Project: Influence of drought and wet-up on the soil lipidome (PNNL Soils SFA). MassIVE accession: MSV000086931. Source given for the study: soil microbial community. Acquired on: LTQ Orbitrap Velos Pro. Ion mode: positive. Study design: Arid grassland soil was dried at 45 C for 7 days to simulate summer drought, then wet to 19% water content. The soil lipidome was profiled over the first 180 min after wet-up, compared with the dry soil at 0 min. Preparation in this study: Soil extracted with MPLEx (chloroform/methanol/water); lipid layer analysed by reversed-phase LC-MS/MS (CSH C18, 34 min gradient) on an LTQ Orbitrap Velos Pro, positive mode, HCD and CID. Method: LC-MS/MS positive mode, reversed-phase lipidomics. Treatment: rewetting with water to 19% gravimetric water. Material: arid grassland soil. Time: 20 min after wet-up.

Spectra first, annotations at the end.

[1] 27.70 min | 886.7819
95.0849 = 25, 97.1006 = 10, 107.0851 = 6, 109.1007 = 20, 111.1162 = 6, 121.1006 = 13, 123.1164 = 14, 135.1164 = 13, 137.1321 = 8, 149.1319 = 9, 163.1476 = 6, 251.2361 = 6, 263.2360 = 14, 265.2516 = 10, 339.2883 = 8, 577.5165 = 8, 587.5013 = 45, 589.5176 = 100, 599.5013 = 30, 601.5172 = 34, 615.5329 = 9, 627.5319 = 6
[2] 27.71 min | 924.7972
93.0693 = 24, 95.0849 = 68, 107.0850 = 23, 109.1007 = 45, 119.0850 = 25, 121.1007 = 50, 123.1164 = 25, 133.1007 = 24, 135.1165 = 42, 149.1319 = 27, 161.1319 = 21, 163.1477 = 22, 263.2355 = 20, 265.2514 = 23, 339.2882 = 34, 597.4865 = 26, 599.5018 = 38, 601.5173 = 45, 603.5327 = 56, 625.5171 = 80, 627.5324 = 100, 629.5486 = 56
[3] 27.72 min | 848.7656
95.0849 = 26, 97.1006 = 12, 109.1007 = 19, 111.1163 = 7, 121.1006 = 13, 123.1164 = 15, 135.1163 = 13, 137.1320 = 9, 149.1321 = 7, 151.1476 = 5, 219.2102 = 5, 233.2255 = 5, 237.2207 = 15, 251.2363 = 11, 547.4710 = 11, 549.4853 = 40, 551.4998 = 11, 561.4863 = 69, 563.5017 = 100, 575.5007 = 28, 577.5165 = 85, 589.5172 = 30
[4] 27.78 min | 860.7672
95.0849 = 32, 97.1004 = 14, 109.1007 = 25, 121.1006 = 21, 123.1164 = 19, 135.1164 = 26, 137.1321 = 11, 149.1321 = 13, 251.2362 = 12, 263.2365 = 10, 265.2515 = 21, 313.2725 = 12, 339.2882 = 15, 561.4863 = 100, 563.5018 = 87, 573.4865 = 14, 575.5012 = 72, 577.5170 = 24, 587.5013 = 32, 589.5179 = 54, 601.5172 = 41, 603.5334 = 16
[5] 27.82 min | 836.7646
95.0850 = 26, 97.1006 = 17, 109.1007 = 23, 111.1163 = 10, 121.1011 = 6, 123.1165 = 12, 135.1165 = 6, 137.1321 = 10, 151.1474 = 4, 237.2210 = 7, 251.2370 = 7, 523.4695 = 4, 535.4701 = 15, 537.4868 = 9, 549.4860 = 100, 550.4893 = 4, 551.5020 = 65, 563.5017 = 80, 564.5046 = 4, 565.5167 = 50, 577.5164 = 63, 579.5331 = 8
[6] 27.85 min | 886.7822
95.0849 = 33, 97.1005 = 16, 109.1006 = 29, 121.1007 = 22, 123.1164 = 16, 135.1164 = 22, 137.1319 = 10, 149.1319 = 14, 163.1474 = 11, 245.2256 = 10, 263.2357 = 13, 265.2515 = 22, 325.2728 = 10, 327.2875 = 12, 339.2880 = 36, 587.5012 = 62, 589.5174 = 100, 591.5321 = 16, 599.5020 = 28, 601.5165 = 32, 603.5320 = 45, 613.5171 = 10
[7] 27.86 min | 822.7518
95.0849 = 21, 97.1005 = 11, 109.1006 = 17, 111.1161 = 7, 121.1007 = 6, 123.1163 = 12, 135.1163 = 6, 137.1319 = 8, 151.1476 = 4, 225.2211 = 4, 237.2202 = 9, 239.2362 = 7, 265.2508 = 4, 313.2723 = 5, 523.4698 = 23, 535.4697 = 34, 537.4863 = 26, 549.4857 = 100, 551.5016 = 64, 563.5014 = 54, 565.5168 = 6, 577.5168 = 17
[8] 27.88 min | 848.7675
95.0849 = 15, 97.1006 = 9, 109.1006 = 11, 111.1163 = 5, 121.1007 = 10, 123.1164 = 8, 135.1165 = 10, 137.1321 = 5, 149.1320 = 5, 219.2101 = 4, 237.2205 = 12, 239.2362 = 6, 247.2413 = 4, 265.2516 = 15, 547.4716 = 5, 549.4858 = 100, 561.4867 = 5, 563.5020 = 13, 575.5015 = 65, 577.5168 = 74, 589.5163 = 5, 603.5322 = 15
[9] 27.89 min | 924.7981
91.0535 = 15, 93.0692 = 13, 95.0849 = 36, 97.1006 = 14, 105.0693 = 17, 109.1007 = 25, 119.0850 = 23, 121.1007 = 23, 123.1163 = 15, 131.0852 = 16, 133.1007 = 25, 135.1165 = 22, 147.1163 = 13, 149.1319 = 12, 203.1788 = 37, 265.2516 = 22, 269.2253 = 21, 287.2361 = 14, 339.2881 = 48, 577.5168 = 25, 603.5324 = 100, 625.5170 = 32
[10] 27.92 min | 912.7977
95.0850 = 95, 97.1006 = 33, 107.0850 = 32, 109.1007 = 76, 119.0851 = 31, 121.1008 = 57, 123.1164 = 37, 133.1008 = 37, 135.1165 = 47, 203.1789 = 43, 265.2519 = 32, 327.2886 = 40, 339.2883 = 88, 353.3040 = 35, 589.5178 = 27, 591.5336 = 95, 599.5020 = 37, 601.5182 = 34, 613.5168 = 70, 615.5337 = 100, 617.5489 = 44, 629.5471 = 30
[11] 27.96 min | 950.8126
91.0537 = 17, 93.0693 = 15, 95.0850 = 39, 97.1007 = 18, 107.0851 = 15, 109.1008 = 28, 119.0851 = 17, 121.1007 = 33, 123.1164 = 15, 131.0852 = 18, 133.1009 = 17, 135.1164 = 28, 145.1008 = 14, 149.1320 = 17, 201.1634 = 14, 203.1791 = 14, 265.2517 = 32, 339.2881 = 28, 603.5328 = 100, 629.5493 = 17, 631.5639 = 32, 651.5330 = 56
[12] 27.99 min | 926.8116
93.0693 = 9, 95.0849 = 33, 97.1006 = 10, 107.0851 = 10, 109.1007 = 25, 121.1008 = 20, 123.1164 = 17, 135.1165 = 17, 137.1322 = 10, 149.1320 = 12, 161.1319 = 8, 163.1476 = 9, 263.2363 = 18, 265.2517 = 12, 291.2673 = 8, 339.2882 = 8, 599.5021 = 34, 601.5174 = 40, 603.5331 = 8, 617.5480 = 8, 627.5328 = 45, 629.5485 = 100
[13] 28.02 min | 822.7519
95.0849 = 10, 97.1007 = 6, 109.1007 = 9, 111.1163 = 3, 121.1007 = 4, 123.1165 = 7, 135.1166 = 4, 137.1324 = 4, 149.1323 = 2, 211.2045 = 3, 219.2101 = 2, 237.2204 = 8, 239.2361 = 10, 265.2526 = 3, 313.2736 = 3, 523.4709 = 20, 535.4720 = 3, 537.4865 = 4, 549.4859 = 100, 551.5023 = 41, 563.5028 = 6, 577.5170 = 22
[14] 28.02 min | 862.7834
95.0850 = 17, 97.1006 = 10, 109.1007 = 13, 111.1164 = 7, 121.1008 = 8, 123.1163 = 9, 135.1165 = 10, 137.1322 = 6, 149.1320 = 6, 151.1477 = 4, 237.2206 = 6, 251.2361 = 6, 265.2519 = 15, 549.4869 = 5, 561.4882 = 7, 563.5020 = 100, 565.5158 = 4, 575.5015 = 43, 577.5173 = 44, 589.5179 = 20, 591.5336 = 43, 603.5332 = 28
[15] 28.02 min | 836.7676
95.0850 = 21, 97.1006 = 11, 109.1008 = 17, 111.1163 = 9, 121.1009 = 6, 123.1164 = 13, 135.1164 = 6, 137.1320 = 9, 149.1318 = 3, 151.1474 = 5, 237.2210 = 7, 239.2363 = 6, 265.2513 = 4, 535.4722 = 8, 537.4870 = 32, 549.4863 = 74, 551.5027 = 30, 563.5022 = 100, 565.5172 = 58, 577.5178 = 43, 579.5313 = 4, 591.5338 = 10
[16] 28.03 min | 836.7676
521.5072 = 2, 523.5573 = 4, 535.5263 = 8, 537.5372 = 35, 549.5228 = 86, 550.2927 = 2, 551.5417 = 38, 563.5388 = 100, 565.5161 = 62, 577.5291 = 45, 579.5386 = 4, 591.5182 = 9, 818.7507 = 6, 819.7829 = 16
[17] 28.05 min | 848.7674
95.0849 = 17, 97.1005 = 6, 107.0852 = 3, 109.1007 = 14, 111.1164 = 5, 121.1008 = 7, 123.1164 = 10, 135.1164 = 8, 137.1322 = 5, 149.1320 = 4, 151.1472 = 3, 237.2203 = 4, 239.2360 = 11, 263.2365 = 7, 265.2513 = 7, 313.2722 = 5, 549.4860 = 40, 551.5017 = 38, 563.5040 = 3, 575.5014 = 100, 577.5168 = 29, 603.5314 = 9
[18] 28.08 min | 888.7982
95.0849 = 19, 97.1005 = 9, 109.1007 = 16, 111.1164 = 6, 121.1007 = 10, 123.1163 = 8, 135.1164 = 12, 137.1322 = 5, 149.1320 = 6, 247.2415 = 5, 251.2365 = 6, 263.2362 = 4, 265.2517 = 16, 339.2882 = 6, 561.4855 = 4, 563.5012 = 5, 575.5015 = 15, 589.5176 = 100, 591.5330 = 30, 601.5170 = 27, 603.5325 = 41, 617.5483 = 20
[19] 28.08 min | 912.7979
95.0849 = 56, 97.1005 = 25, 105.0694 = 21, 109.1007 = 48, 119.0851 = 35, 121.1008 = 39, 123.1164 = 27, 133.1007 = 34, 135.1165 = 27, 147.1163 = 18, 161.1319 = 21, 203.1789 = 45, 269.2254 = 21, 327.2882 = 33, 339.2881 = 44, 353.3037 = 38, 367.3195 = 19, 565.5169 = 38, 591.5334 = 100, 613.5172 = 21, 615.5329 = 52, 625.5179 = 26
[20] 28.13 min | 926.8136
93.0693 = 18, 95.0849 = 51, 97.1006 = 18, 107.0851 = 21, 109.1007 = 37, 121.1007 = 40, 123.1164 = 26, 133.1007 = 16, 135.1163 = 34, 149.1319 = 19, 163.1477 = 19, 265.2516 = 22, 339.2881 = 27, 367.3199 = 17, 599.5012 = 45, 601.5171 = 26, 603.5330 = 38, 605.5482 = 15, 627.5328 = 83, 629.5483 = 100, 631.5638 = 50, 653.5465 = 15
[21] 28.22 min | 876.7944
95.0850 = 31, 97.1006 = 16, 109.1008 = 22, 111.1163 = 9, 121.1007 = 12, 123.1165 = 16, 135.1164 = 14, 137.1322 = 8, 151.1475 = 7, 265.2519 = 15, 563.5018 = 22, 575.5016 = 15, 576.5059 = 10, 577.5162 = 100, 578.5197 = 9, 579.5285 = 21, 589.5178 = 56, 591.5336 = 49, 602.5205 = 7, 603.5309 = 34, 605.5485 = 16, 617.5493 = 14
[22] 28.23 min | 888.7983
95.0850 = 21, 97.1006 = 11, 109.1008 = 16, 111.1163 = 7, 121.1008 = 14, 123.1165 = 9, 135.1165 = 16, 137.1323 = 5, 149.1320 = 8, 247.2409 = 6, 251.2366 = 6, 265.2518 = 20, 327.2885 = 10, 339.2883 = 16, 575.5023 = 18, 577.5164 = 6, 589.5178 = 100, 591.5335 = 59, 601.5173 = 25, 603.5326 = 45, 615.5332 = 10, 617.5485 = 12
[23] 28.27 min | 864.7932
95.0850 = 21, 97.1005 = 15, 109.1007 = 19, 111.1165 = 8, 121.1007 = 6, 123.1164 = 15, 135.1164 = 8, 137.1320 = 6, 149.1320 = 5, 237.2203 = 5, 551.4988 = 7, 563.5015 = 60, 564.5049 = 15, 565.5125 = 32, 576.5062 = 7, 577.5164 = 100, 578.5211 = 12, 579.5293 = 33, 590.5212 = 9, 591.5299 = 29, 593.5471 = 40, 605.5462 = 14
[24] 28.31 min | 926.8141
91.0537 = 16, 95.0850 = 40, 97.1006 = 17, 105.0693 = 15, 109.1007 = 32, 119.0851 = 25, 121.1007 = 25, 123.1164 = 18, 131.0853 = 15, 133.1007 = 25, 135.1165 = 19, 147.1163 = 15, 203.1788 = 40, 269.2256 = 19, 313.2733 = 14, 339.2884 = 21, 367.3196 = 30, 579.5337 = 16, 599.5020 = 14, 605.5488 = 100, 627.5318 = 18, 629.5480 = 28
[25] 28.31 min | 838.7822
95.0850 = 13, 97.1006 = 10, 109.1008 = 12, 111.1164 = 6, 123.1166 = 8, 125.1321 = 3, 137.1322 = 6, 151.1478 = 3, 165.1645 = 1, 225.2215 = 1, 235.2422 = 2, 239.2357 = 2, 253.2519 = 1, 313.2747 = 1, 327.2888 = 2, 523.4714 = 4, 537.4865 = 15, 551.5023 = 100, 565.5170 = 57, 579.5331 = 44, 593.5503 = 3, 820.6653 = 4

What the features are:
1 (886.7819): [M+NH4]+ of TG 53:4, C56H100O6 (rule-based lipid annotation).
Peaks: m/z 627.5319 C41H71O4+ | m/z 615.5329 C40H71O4+ | m/z 601.5172 C39H69O4+ | m/z 599.5013 C39H67O4+ | m/z 589.5176 C38H69O4+ | m/z 587.5013 C38H67O4+ | m/z 577.5165 C37H69O4+ | m/z 339.2883 C21H39O3+ | m/z 265.2516 C18H33O+ | m/z 263.2360 C18H31O+ | m/z 251.2361 C17H31O+ | m/z 163.1476 C12H19+ | m/z 149.1319 C11H17+ | m/z 137.1321 C10H17+ | m/z 135.1164 C10H15+ | m/z 123.1164 C9H15+ | m/z 121.1006 C9H13+ | m/z 111.1162 C8H15+ | m/z 109.1007 C8H13+ | m/z 107.0851 C8H11+ | m/z 97.1006 C7H13+ | m/z 95.0849 C7H11+
2 (924.7972): Level 3: TG 56:6 | C59H102O6 | [M+NH4]+.
Peaks: m/z 629.5486 C41H73O4+ | m/z 627.5324 C41H71O4+ | m/z 625.5171 C41H69O4+ | m/z 603.5327 C39H71O4+ | m/z 601.5173 C39H69O4+ | m/z 599.5018 C39H67O4+ | m/z 597.4865 C39H65O4+ | m/z 339.2882 C21H39O3+ | m/z 265.2514 C18H33O+ | m/z 263.2355 C18H31O+ | m/z 163.1477 C12H19+ | m/z 161.1319 C12H17+ | m/z 149.1319 C11H17+ | m/z 135.1165 C10H15+ | m/z 133.1007 C10H13+ | m/z 123.1164 C9H15+ | m/z 121.1007 C9H13+ | m/z 119.0850 C9H11+ | m/z 109.1007 C8H13+ | m/z 107.0850 C8H11+ | m/z 95.0849 C7H11+ | m/z 93.0693 C7H9+
3 (848.7656): triacylglycerol; TG 50:2; C53H98O6; [M+NH4]+.
Peaks: m/z 589.5172 C38H69O4+ | m/z 577.5165 C37H69O4+ | m/z 575.5007 C37H67O4+ | m/z 563.5017 C36H67O4+ | m/z 561.4863 C36H65O4+ | m/z 551.4998 C35H67O4+ | m/z 549.4853 C35H65O4+ | m/z 547.4710 C35H63O4+ | m/z 251.2363 C17H31O+ | m/z 237.2207 C16H29O+ | m/z 233.2255 C17H29+ | m/z 219.2102 C16H27+ | m/z 151.1476 C11H19+ | m/z 149.1321 C11H17+ | m/z 137.1320 C10H17+ | m/z 135.1163 C10H15+ | m/z 123.1164 C9H15+ | m/z 121.1006 C9H13+ | m/z 111.1163 C8H15+ | m/z 109.1007 C8H13+ | m/z 97.1006 C7H13+ | m/z 95.0849 C7H11+
4 (860.7672): [M+NH4]+ of TG 51:3, C54H98O6 (rule-based lipid annotation).
Peaks: m/z 603.5334 C39H71O4+ | m/z 601.5172 C39H69O4+ | m/z 589.5179 C38H69O4+ | m/z 587.5013 C38H67O4+ | m/z 577.5170 C37H69O4+ | m/z 575.5012 C37H67O4+ | m/z 573.4865 C37H65O4+ | m/z 563.5018 C36H67O4+ | m/z 561.4863 C36H65O4+ | m/z 339.2882 C21H39O3+ | m/z 313.2725 C19H37O3+ | m/z 265.2515 C18H33O+ | m/z 263.2365 C18H31O+ | m/z 251.2362 C17H31O+ | m/z 149.1321 C11H17+ | m/z 137.1321 C10H17+ | m/z 135.1164 C10H15+ | m/z 123.1164 C9H15+ | m/z 121.1006 C9H13+ | m/z 109.1007 C8H13+ | m/z 97.1004 C7H13+ | m/z 95.0849 C7H11+
5 (836.7646): [M+NH4]+ of TG 49:1, C52H98O6 (rule-based lipid annotation). Only the total of carbons and double bonds is known.
Peaks: m/z 579.5331 C37H71O4+ | m/z 577.5164 C37H69O4+ | m/z 565.5167 C36H69O4+ | m/z 563.5017 C36H67O4+ | m/z 551.5020 C35H67O4+ | m/z 549.4860 C35H65O4+ | m/z 537.4868 C34H65O4+ | m/z 535.4701 C34H63O4+ | m/z 523.4695 C33H63O4+ | m/z 251.2370 C17H31O+ | m/z 237.2210 C16H29O+ | m/z 137.1321 C10H17+ | m/z 135.1165 C10H15+ | m/z 123.1165 C9H15+ | m/z 121.1011 C9H13+ | m/z 111.1163 C8H15+ | m/z 109.1007 C8H13+ | m/z 97.1006 C7H13+ | m/z 95.0850 C7H11+
6 (886.7822): triacylglycerol; TG 53:4; C56H100O6; [M+NH4]+.
Peaks: m/z 613.5171 C40H69O4+ | m/z 603.5320 C39H71O4+ | m/z 601.5165 C39H69O4+ | m/z 599.5020 C39H67O4+ | m/z 591.5321 C38H71O4+ | m/z 589.5174 C38H69O4+ | m/z 587.5012 C38H67O4+ | m/z 339.2880 C21H39O3+ | m/z 327.2875 C20H39O3+ | m/z 325.2728 C20H37O3+ | m/z 265.2515 C18H33O+ | m/z 263.2357 C18H31O+ | m/z 245.2256 C18H29+ | m/z 163.1474 C12H19+ | m/z 149.1319 C11H17+ | m/z 137.1319 C10H17+ | m/z 135.1164 C10H15+ | m/z 123.1164 C9H15+ | m/z 121.1007 C9H13+ | m/z 109.1006 C8H13+ | m/z 97.1005 C7H13+ | m/z 95.0849 C7H11+
7 (822.7518): triacylglycerol; TG 48:1; C51H96O6; [M+NH4]+.
Peaks: m/z 577.5168 C37H69O4+ | m/z 565.5168 C36H69O4+ | m/z 563.5014 C36H67O4+ | m/z 551.5016 C35H67O4+ | m/z 549.4857 C35H65O4+ | m/z 537.4863 C34H65O4+ | m/z 535.4697 C34H63O4+ | m/z 523.4698 C33H63O4+ | m/z 313.2723 C19H37O3+ | m/z 239.2362 C16H31O+ | m/z 237.2202 C16H29O+ | m/z 225.2211 C15H29O+ | m/z 137.1319 C10H17+ | m/z 135.1163 C10H15+ | m/z 123.1163 C9H15+ | m/z 121.1007 C9H13+ | m/z 111.1161 C8H15+ | m/z 109.1006 C8H13+ | m/z 97.1005 C7H13+ | m/z 95.0849 C7H11+
8 (848.7675): Level 3: TG 50:2 | C53H98O6 | [M+NH4]+.
Peaks: m/z 603.5322 C39H71O4+ | m/z 589.5163 C38H69O4+ | m/z 577.5168 C37H69O4+ | m/z 575.5015 C37H67O4+ | m/z 563.5020 C36H67O4+ | m/z 561.4867 C36H65O4+ | m/z 549.4858 C35H65O4+ | m/z 547.4716 C35H63O4+ | m/z 265.2516 C18H33O+ | m/z 247.2413 C18H31+ | m/z 239.2362 C16H31O+ | m/z 237.2205 C16H29O+ | m/z 149.1320 C11H17+ | m/z 137.1321 C10H17+ | m/z 135.1165 C10H15+ | m/z 123.1164 C9H15+ | m/z 121.1007 C9H13+ | m/z 111.1163 C8H15+ | m/z 109.1006 C8H13+ | m/z 97.1006 C7H13+ | m/z 95.0849 C7H11+
9 (924.7981): Lipid: TG 56:6 (C59H102O6, [M+NH4]+).
Peaks: m/z 625.5170 C41H69O4+ | m/z 603.5324 C39H71O4+ | m/z 577.5168 C37H69O4+ | m/z 339.2881 C21H39O3+ | m/z 287.2361 C20H31O+ | m/z 269.2253 C20H29+ | m/z 265.2516 C18H33O+ | m/z 203.1788 C15H23+ | m/z 149.1319 C11H17+ | m/z 147.1163 C11H15+ | m/z 135.1165 C10H15+ | m/z 133.1007 C10H13+ | m/z 131.0852 C10H11+ | m/z 123.1163 C9H15+ | m/z 121.1007 C9H13+ | m/z 119.0850 C9H11+ | m/z 109.1007 C8H13+ | m/z 105.0693 C8H9+ | m/z 97.1006 C7H13+ | m/z 95.0849 C7H11+ | m/z 93.0692 C7H9+ | m/z 91.0535 C7H7+
10 (912.7977): triacylglycerol; TG 55:5; C58H102O6; [M+NH4]+. Sum composition; the individual chains are not resolved.
Peaks: m/z 629.5471 C41H73O4+ | m/z 617.5489 C40H73O4+ | m/z 615.5337 C40H71O4+ | m/z 613.5168 C40H69O4+ | m/z 601.5182 C39H69O4+ | m/z 599.5020 C39H67O4+ | m/z 591.5336 C38H71O4+ | m/z 589.5178 C38H69O4+ | m/z 353.3040 C22H41O3+ | m/z 339.2883 C21H39O3+ | m/z 327.2886 C20H39O3+ | m/z 265.2519 C18H33O+ | m/z 203.1789 C15H23+ | m/z 135.1165 C10H15+ | m/z 133.1008 C10H13+ | m/z 123.1164 C9H15+ | m/z 121.1008 C9H13+ | m/z 119.0851 C9H11+ | m/z 109.1007 C8H13+ | m/z 107.0850 C8H11+ | m/z 97.1006 C7H13+ | m/z 95.0850 C7H11+
11 (950.8126): [M+NH4]+ of TG 58:7, C61H104O6 (rule-based lipid annotation). Sum composition; the individual chains are not resolved.
Peaks: m/z 651.5330 C43H71O4+ | m/z 631.5639 C41H75O4+ | m/z 629.5493 C41H73O4+ | m/z 603.5328 C39H71O4+ | m/z 339.2881 C21H39O3+ | m/z 265.2517 C18H33O+ | m/z 203.1791 C15H23+ | m/z 201.1634 C15H21+ | m/z 149.1320 C11H17+ | m/z 145.1008 C11H13+ | m/z 135.1164 C10H15+ | m/z 133.1009 C10H13+ | m/z 131.0852 C10H11+ | m/z 123.1164 C9H15+ | m/z 121.1007 C9H13+ | m/z 119.0851 C9H11+ | m/z 109.1008 C8H13+ | m/z 107.0851 C8H11+ | m/z 97.1007 C7H13+ | m/z 95.0850 C7H11+ | m/z 93.0693 C7H9+ | m/z 91.0537 C7H7+
12 (926.8116): triacylglycerol; TG 56:5; C59H104O6; [M+NH4]+. Sum composition; the individual chains are not resolved.
Peaks: m/z 629.5485 C41H73O4+ | m/z 627.5328 C41H71O4+ | m/z 617.5480 C40H73O4+ | m/z 603.5331 C39H71O4+ | m/z 601.5174 C39H69O4+ | m/z 599.5021 C39H67O4+ | m/z 339.2882 C21H39O3+ | m/z 291.2673 C20H35O+ | m/z 265.2517 C18H33O+ | m/z 263.2363 C18H31O+ | m/z 163.1476 C12H19+ | m/z 161.1319 C12H17+ | m/z 149.1320 C11H17+ | m/z 137.1322 C10H17+ | m/z 135.1165 C10H15+ | m/z 123.1164 C9H15+ | m/z 121.1008 C9H13+ | m/z 109.1007 C8H13+ | m/z 107.0851 C8H11+ | m/z 97.1006 C7H13+ | m/z 95.0849 C7H11+ | m/z 93.0693 C7H9+
13 (822.7519): Level 3: TG 48:1 | C51H96O6 | [M+NH4]+.
Peaks: m/z 577.5170 C37H69O4+ | m/z 563.5028 C36H67O4+ | m/z 551.5023 C35H67O4+ | m/z 549.4859 C35H65O4+ | m/z 523.4709 C33H63O4+ | m/z 239.2361 C16H31O+ | m/z 237.2204 C16H29O+ | m/z 123.1165 C9H15+ | m/z 109.1007 C8H13+ | m/z 97.1007 C7H13+ | m/z 95.0849 C7H11+
14 (862.7834): Lipid: TG 51:2 (C54H100O6, [M+NH4]+).
Peaks: m/z 603.5332 C39H71O4+ | m/z 591.5336 C38H71O4+ | m/z 589.5179 C38H69O4+ | m/z 577.5173 C37H69O4+ | m/z 575.5015 C37H67O4+ | m/z 563.5020 C36H67O4+ | m/z 561.4882 C36H65O4+ | m/z 549.4869 C35H65O4+ | m/z 265.2519 C18H33O+ | m/z 251.2361 C17H31O+ | m/z 237.2206 C16H29O+ | m/z 149.1320 C11H17+ | m/z 137.1322 C10H17+ | m/z 135.1165 C10H15+ | m/z 123.1163 C9H15+ | m/z 121.1008 C9H13+ | m/z 111.1164 C8H15+ | m/z 109.1007 C8H13+ | m/z 97.1006 C7H13+ | m/z 95.0850 C7H11+
15 (836.7676): triacylglycerol; TG 49:1; C52H98O6; [M+NH4]+.
Peaks: m/z 591.5338 C38H71O4+ | m/z 577.5178 C37H69O4+ | m/z 565.5172 C36H69O4+ | m/z 563.5022 C36H67O4+ | m/z 551.5027 C35H67O4+ | m/z 549.4863 C35H65O4+ | m/z 537.4870 C34H65O4+ | m/z 535.4722 C34H63O4+ | m/z 265.2513 C18H33O+ | m/z 239.2363 C16H31O+ | m/z 237.2210 C16H29O+ | m/z 151.1474 C11H19+ | m/z 137.1320 C10H17+ | m/z 135.1164 C10H15+ | m/z 123.1164 C9H15+ | m/z 121.1009 C9H13+ | m/z 111.1163 C8H15+ | m/z 109.1008 C8H13+ | m/z 97.1006 C7H13+ | m/z 95.0850 C7H11+
16 (836.7676): Ion formula probably C52H102NO6+.
Peaks: m/z 565.5161 C36H69O4+ | m/z 563.5388 C37H71O3+ | m/z 549.5228 C36H69O3+
17 (848.7674): Lipid: TG 50:2 (C53H98O6, [M+NH4]+).
Peaks: m/z 603.5314 C39H71O4+ | m/z 577.5168 C37H69O4+ | m/z 575.5014 C37H67O4+ | m/z 551.5017 C35H67O4+ | m/z 549.4860 C35H65O4+ | m/z 313.2722 C19H37O3+ | m/z 265.2513 C18H33O+ | m/z 263.2365 C18H31O+ | m/z 239.2360 C16H31O+ | m/z 149.1320 C11H17+ | m/z 137.1322 C10H17+ | m/z 135.1164 C10H15+ | m/z 123.1164 C9H15+ | m/z 121.1008 C9H13+ | m/z 111.1164 C8H15+ | m/z 109.1007 C8H13+ | m/z 97.1005 C7H13+ | m/z 95.0849 C7H11+
18 (888.7982): Lipid: TG 53:3 (C56H102O6, [M+NH4]+).
Peaks: m/z 617.5483 C40H73O4+ | m/z 603.5325 C39H71O4+ | m/z 601.5170 C39H69O4+ | m/z 591.5330 C38H71O4+ | m/z 589.5176 C38H69O4+ | m/z 575.5015 C37H67O4+ | m/z 563.5012 C36H67O4+ | m/z 561.4855 C36H65O4+ | m/z 339.2882 C21H39O3+ | m/z 265.2517 C18H33O+ | m/z 263.2362 C18H31O+ | m/z 251.2365 C17H31O+ | m/z 247.2415 C18H31+ | m/z 149.1320 C11H17+ | m/z 137.1322 C10H17+ | m/z 135.1164 C10H15+ | m/z 123.1163 C9H15+ | m/z 121.1007 C9H13+ | m/z 111.1164 C8H15+ | m/z 109.1007 C8H13+ | m/z 97.1005 C7H13+ | m/z 95.0849 C7H11+
19 (912.7979): [M+NH4]+ of TG 55:5, C58H102O6 (rule-based lipid annotation).
Peaks: m/z 625.5179 C41H69O4+ | m/z 615.5329 C40H71O4+ | m/z 613.5172 C40H69O4+ | m/z 591.5334 C38H71O4+ | m/z 565.5169 C36H69O4+ | m/z 367.3195 C23H43O3+ | m/z 353.3037 C22H41O3+ | m/z 339.2881 C21H39O3+ | m/z 327.2882 C20H39O3+ | m/z 269.2254 C20H29+ | m/z 203.1789 C15H23+ | m/z 161.1319 C12H17+ | m/z 147.1163 C11H15+ | m/z 135.1165 C10H15+ | m/z 133.1007 C10H13+ | m/z 123.1164 C9H15+ | m/z 121.1008 C9H13+ | m/z 119.0851 C9H11+ | m/z 109.1007 C8H13+ | m/z 105.0694 C8H9+ | m/z 97.1005 C7H13+ | m/z 95.0849 C7H11+
20 (926.8136): Level 3: TG 56:5 | C59H104O6 | [M+NH4]+.
Peaks: m/z 653.5465 C43H73O4+ | m/z 631.5638 C41H75O4+ | m/z 629.5483 C41H73O4+ | m/z 627.5328 C41H71O4+ | m/z 605.5482 C39H73O4+ | m/z 603.5330 C39H71O4+ | m/z 601.5171 C39H69O4+ | m/z 599.5012 C39H67O4+ | m/z 367.3199 C23H43O3+ | m/z 339.2881 C21H39O3+ | m/z 265.2516 C18H33O+ | m/z 163.1477 C12H19+ | m/z 149.1319 C11H17+ | m/z 135.1163 C10H15+ | m/z 133.1007 C10H13+ | m/z 123.1164 C9H15+ | m/z 121.1007 C9H13+ | m/z 109.1007 C8H13+ | m/z 107.0851 C8H11+ | m/z 97.1006 C7H13+ | m/z 95.0849 C7H11+ | m/z 93.0693 C7H9+
21 (876.7944): Lipid: TG 52:2 (C55H102O6, [M+NH4]+). Sum composition; the individual chains are not resolved.
Peaks: m/z 617.5493 C40H73O4+ | m/z 605.5485 C39H73O4+ | m/z 603.5309 C39H71O4+ | m/z 591.5336 C38H71O4+ | m/z 589.5178 C38H69O4+ | m/z 577.5162 C37H69O4+ | m/z 575.5016 C37H67O4+ | m/z 563.5018 C36H67O4+ | m/z 265.2519 C18H33O+ | m/z 151.1475 C11H19+ | m/z 137.1322 C10H17+ | m/z 135.1164 C10H15+ | m/z 123.1165 C9H15+ | m/z 121.1007 C9H13+ | m/z 111.1163 C8H15+ | m/z 109.1008 C8H13+ | m/z 97.1006 C7H13+ | m/z 95.0850 C7H11+
22 (888.7983): [M+NH4]+ of TG 53:3, C56H102O6 (rule-based lipid annotation).
Peaks: m/z 617.5485 C40H73O4+ | m/z 615.5332 C40H71O4+ | m/z 603.5326 C39H71O4+ | m/z 601.5173 C39H69O4+ | m/z 591.5335 C38H71O4+ | m/z 589.5178 C38H69O4+ | m/z 577.5164 C37H69O4+ | m/z 575.5023 C37H67O4+ | m/z 339.2883 C21H39O3+ | m/z 327.2885 C20H39O3+ | m/z 265.2518 C18H33O+ | m/z 251.2366 C17H31O+ | m/z 247.2409 C18H31+ | m/z 149.1320 C11H17+ | m/z 137.1323 C10H17+ | m/z 135.1165 C10H15+ | m/z 123.1165 C9H15+ | m/z 121.1008 C9H13+ | m/z 111.1163 C8H15+ | m/z 109.1008 C8H13+ | m/z 97.1006 C7H13+ | m/z 95.0850 C7H11+
23 (864.7932): Ion formula probably C54H106NO6+.
Peaks: m/z 605.5462 C39H73O4+ | m/z 593.5471 C38H73O4+ | m/z 577.5164 C37H69O4+ | m/z 563.5015 C36H67O4+ | m/z 237.2203 C16H29O+ | m/z 149.1320 C11H17+ | m/z 137.1320 C10H17+ | m/z 135.1164 C10H15+ | m/z 123.1164 C9H15+ | m/z 121.1007 C9H13+ | m/z 111.1165 C8H15+ | m/z 109.1007 C8H13+ | m/z 97.1005 C7H13+ | m/z 95.0850 C7H11+
24 (926.8141): Level 3: TG 56:5 | C59H104O6 | [M+NH4]+.
Peaks: m/z 629.5480 C41H73O4+ | m/z 627.5318 C41H71O4+ | m/z 605.5488 C39H73O4+ | m/z 599.5020 C39H67O4+ | m/z 579.5337 C37H71O4+ | m/z 367.3196 C23H43O3+ | m/z 339.2884 C21H39O3+ | m/z 313.2733 C19H37O3+ | m/z 269.2256 C20H29+ | m/z 203.1788 C15H23+ | m/z 147.1163 C11H15+ | m/z 135.1165 C10H15+ | m/z 133.1007 C10H13+ | m/z 131.0853 C10H11+ | m/z 123.1164 C9H15+ | m/z 121.1007 C9H13+ | m/z 119.0851 C9H11+ | m/z 109.1007 C8H13+ | m/z 105.0693 C8H9+ | m/z 97.1006 C7H13+ | m/z 95.0850 C7H11+ | m/z 91.0537 C7H7+
25 (838.7822): Level 3: TG 49:0 | C52H100O6 | [M+NH4]+.
Peaks: m/z 579.5331 C37H71O4+ | m/z 565.5170 C36H69O4+ | m/z 551.5023 C35H67O4+ | m/z 537.4865 C34H65O4+ | m/z 137.1322 C10H17+ | m/z 123.1166 C9H15+ | m/z 111.1164 C8H15+ | m/z 109.1008 C8H13+ | m/z 97.1006 C7H13+ | m/z 95.0850 C7H11+
